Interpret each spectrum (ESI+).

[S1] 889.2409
strong (>30%): 147.0431 [C9H7O2+] 303.0487 [C15H11O7+] 309.0980 [C15H17O7+]
medium (5-30%): 119.0491 [C8H7O+] 129.0542 [C6H9O3+] 148.0472 165.0540 [C9H9O3+] 291.0872 [C15H15O6+] 304.0541 310.0996 437.1217
weak (<5%): 85.0286 231.0659 [C13H11O4+] 261.0704 311.0955 [C11H19O10+] 343.0786 441.1434 459.0995
ID: Level 3: C41H44O22 | [M+H]+ | camelliquercetiside C or isomer | c1(O)cc(O)cc2oc(-c3ccc(O)c(O)c3)c(OC3OC(COC4OC(C)C(O)C(O)C4O)C(O)C(OC4OCC(O)C(O)C4O)C3OC(=O)C=Cc3ccc(O)cc3)c(=O)c12. RT = 4.4 min

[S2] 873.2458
strong (>30%): 147.0440 [C9H7O2+] 287.0538 [C15H11O6+] 309.0961 [C15H17O7+]
medium (5-30%): 148.0465 288.0565 291.0865 [C15H15O6+]
weak (<5%): 119.0488 [C8H7O+] 127.0410 129.0521 165.0520 261.0745 [C14H13O5+] 310.0999
ID: [M+H]+ of camellikaempferoside A (C41H44O21); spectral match. C1(OCC2OC(Oc3c(-c4ccc(O)cc4)oc4cc(O)cc(O)c4c3=O)C(OC(=O)C=Cc3ccc(O)cc3)C(OC3OCC(O)C(O)C3O)C2O)OC(C)C(O)C(O)C1O Regioisomers cannot be ruled out by MS2. RT = 4.6 min

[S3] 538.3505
strong (>30%): 184.0730 [C5H15NO4P+]
medium (5-30%): 104.1074 [C5H14NO+] 124.9969 185.0739 309.1493 520.3401 [C26H51NO7P+ (loss of H2O)] 521.3425
weak (<5%): 258.1093 [C8H21NO6P+] 502.3323
ID: Likely formula C26H52NO8P ([M+H]+, ion C26H53NO8P+). (p = 0.96). RT = 6.0 min

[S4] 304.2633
strong (>30%): 304.2624 [precursor]
medium (5-30%): 95.0847 [C7H11+] 98.0605 [C5H8NO+] 166.1223 [C10H16NO+] 194.1620 208.1666 222.1842 [C14H24NO+ (loss of C6H10)] 248.2031
ID: The ion is C20H34NO+. (p = 0.95). RT = 6.2 min

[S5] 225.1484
strong (>30%): 167.0703 [C9H11O3+ (loss of C4H10)] 168.0780 [C9H12O3+•] 225.1488 [precursor]
medium (5-30%): 123.0769 125.0603 [C7H9O2+] 153.0527 169.0797
weak (<5%): 79.0564 91.0560 105.0695 [C8H9+] 107.0486 119.0493 119.0844 [C9H11+] 137.0585 137.0956 [C9H13O+ (loss of C4H8O2)] 140.0820 150.0671 151.0765
ID: Likely formula C13H20O3 ([M+H]+, ion C13H21O3+). (p = 0.97). RT = 6.2 min.
Structure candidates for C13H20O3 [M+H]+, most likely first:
- CCCCC(C)c1cc(OC)c(C)c(=O)o1 (in silico) (0.07)
- 6-butan-2-yl-4-hydroxy-3-(2-methylpropyl)pyran-2-one, CCC(C)c1cc(O)c(CC(C)C)c(=O)o1 (0.06)
- CCCCC(C)c1oc(=O)c(C)c(O)c1C (in silico) (0.04)
- other (0.83)

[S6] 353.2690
strong (>30%): 95.0852 [C7H11+] 107.0853 [C8H11+] 121.1012 [C9H13+] 131.0851 [C10H11+] 135.1161 [C10H15+] 149.1320 [C11H17+] 261.2211 [C18H29O+ (loss of C3H8O3)]
medium (5-30%): 81.0711 93.0700 [C7H9+] 109.1012 [C8H13+] 119.0867 133.1016 [C10H13+] 145.0998 147.1163 [C11H15+] 159.1184 161.1320 [C12H17+] 173.1321 [C13H17+] 262.2237
ID: The ion is C21H37O4+. (p = 1.00). RT = 6.4 min

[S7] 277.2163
strong (>30%): 79.0553 91.0547 [C7H7+] 93.0700 [C7H9+] 107.0857 [C8H11+] 135.1165 [C10H15+]
medium (5-30%): 81.0705 [C6H9+] 94.0733 95.0862 [C7H11+] 105.0696 [C8H9+] 109.1016 [C8H13+] 117.0696 [C9H9+] 119.0845 [C9H11+] 121.1001 [C9H13+] 122.1049 131.0841 133.1011 [C10H13+] 147.1172 [C11H15+] 149.1330 [C11H17+]
ID: The ion is C18H29O2+. Likely class: Fatty Acyls. Possibly formed in the source. (p = 1.00). RT = 6.7 min

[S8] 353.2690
strong (>30%): 81.0707 [C6H9+] 93.0700 [C7H9+] 95.0859 [C7H11+] 107.0856 [C8H11+] 109.1010 [C8H13+] 121.1009 [C9H13+] 131.0854 [C10H11+] 135.1162 [C10H15+] 145.1012 [C11H13+] 149.1323 [C11H17+] 261.2211 [C18H29O+ (loss of C3H8O3)]
medium (5-30%): 79.0543 [C6H7+] 133.1004 [C10H13+] 159.1163 [C12H15+] 161.1324 [C12H17+] 163.1473 [C12H19+] 173.1323 [C13H17+] 243.2109 [C18H27+]
ID: The ion is C21H37O4+. (p = 1.00). RT = 6.8 min

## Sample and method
Source given for the study: food metagenome
Mass spectrometer: maXis
Preparation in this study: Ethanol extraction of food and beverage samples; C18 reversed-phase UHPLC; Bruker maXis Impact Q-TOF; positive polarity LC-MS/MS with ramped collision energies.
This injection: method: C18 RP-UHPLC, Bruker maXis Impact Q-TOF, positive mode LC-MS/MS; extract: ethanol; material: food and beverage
Project: Global Foodomics dataset 3500
